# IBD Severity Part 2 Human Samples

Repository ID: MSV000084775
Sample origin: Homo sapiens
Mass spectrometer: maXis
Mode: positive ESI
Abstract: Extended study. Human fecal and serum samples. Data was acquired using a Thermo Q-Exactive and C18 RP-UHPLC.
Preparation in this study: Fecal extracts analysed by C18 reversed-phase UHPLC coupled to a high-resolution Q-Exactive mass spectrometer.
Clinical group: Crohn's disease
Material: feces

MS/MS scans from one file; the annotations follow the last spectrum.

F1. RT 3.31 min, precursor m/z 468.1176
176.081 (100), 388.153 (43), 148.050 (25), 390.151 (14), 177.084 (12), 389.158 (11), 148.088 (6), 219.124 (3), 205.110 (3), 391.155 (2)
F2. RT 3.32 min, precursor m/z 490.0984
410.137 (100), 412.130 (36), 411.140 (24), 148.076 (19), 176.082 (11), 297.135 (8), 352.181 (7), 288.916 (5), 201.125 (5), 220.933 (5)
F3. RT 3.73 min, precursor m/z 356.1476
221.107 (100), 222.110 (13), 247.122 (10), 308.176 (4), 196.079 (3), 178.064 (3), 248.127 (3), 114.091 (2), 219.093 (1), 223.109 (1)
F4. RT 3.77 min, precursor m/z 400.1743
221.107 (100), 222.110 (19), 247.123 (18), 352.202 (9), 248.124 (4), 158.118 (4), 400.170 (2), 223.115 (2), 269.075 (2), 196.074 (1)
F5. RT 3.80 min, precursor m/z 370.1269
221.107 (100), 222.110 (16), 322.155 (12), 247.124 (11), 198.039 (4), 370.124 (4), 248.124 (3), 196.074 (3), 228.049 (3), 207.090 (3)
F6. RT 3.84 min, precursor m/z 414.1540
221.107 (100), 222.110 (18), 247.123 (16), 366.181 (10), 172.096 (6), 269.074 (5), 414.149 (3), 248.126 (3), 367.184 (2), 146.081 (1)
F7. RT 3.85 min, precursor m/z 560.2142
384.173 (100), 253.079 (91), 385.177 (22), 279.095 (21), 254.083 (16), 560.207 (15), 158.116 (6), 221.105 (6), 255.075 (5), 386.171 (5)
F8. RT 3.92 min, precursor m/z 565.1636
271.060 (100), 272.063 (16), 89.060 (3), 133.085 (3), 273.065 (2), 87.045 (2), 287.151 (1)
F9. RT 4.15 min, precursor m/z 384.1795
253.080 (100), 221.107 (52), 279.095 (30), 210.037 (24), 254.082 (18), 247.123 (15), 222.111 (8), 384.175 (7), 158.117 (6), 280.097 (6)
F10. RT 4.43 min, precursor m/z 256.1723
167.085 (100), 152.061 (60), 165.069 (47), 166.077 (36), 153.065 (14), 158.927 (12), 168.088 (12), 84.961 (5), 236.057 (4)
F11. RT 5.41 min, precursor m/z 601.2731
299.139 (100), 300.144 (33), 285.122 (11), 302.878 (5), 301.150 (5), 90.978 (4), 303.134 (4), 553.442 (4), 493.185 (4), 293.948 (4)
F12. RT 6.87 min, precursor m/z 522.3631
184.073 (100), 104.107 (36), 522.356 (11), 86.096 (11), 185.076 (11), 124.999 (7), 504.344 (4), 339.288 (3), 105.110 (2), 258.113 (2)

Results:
F1 (468.1176): Ion C19H23ClN5O5S+, likely [M+H]+ of C19H22ClN5O5S; structure open. Likely class: Diazinanes. Confidence 0.97.
Peak formulas, by exact mass: 388.153 C19H23ClN5O2+ (SO3 lost)
Structure candidates for C19H22ClN5O5S [M+H]+, most likely first: O=c1n(CCCN2CCN(c3ccc(OS(=O)(=O)O)c(Cl)c3)CC2)nc2ccccn12 (in silico), p=14%; O=c1n(CCCN2CCN(c3ccc(Cl)c(OS(=O)(=O)O)c3)CC2)nc2ccccn12 (in silico), p=8%; something else, p=78%
F2 (490.0984): Ion C19H22ClN5NaO5S+, likely [M+Na]+ of C19H22ClN5O5S; structure open. Likely class: Diazinanes. This ion alone may not settle the call. Confidence 0.90.
Peak formulas, by exact mass: 148.076 C9H10NO+; 410.137 C19H22ClN5NaO2+ (SO3 lost)
F3 (356.1476): Ion C19H22N3O2S+, likely [M+H]+ of C19H21N3O2S; structure open. Confidence 0.96.
Structure candidates for C19H21N3O2S [M+H]+, most likely first: O=S1c2ccccc2N=C(N2CCN(CCO)CC2)c2ccccc21 (in silico), p=22%; something else, p=78%
F4 (400.1743): C21H25N3O3S, seen as [M+H]+; assigned to Quetiapine Sulfoxide, [O-][S+]1c2ccccc2N=C(N2CCN(CCOCCO)CC2)c2ccccc21. Confidence 0.93.
Peak formulas, by exact mass: 158.118 C8H16NO2+; 352.202 C21H26N3O2+ (OS lost); 400.170 C21H26N3O3S+ precursor
Structure candidates for C21H25N3O3S [M+H]+, most likely first: Quetiapine Sulfoxide, [O-][S+]1c2ccccc2N=C(N2CCN(CCOCCO)CC2)c2ccccc21, p=93%; something else, p=7%
F5 (370.1269): Ion C19H20N3O3S+, likely [M+H]+ of C19H19N3O3S; structure open. Confidence 0.96.
Peak formulas, by exact mass: 322.155 C19H20N3O2+ (OS lost); 370.124 C19H20N3O3S+ precursor
Structure candidates for C19H19N3O3S [M+H]+, most likely first: O=C(O)CN1CCN(C2=Nc3ccccc3S(=O)c3ccccc32)CC1 (in silico), p=22%; something else, p=78%
F6 (414.1540): Ion C21H24N3O4S+, likely [M+H]+ of C21H23N3O4S; structure open.
Peak formulas, by exact mass: 172.096 C8H14NO3+; 269.074 C15H13N2OS+ (C6H11NO3 lost); 366.181 C21H24N3O3+ (OS lost); 414.149 C21H24N3O4S+ precursor
Structure candidates for C21H23N3O4S [M+H]+, most likely first: O=C(O)COCCN1CCN(C2=Nc3ccccc3S(=O)c3ccccc32)CC1 (in silico), p=20%; something else, p=80%
F7 (560.2142): Ion C27H34N3O8S+, likely [M+H]+ of C27H33N3O8S; structure open. Confidence 0.96.
Peak formulas, by exact mass: 158.116 C8H16NO2+; 221.105 C15H13N2+; 560.207 C27H34N3O8S+ precursor
Structure candidates for C27H33N3O8S [M+H]+, most likely first: O=C(O)C1OC(OCCOCCN2CCN(C3=Nc4ccccc4Sc4ccccc43)CC2)C(O)C(O)C1O (in silico), p=22%; O=COC1OC(OCCOCCN2CCN(C3=Nc4ccccc4Sc4ccccc43)CC2)C(O)C(O)C1O, p=3%; something else, p=75%
F8 (565.1636): The ion is C26H29O14+. Confidence 1.00.
Peak formulas, by exact mass: 271.060 C15H11O5+
Structure candidates for C26H28O14 [M+H]+, most likely first: Apiin, O=c1cc(-c2ccc(O)cc2)oc2cc(OC3OC(CO)C(O)C(O)C3OC3OCC(O)(CO)C3O)cc(O)c12, p=11%; something else, p=89%
F9 (384.1795): C21H25N3O2S, seen as [M+H]+; assigned to Quetiapine, OCCOCCN1CCN(C2=Nc3ccccc3Sc3ccccc32)CC1. Likely class: Benzothiazepines.
Peak formulas, by exact mass: 158.117 C8H16NO2+; 210.037 C13H8NS+ from *C1=Nc2ccccc2Sc2ccccc21; 253.080 C15H13N2S+ (C6H13NO2 lost); 279.095 C17H15N2S+ (C4H11NO2 lost); 384.175 C21H26N3O2S+ precursor
Structure candidates for C21H25N3O2S [M+H]+, most likely first: Quetiapine, OCCOCCN1CCN(C2=Nc3ccccc3Sc3ccccc32)CC1, p=93%; something else, p=7%
F10 (256.1723): The ion is C17H22NO+. Confidence 1.00.
Peak formulas, by exact mass: 167.085 C13H11+ (C4H11NO lost)
F11 (601.2731): Ion C33H37N4O7+, likely [M+H]+ of C33H36N4O7; structure open. Likely class: Tetrapyrroles and derivatives. Confidence 0.92.
Peak formulas, by exact mass: 285.122 C16H17N2O3+
F12 (522.3631): The ion is C26H53NO7P+.
Peak formulas, by exact mass: 86.096 C5H12N+; 104.107 C5H14NO+; 124.999 C2H6O4P+; 522.356 C26H53NO7P+ precursor
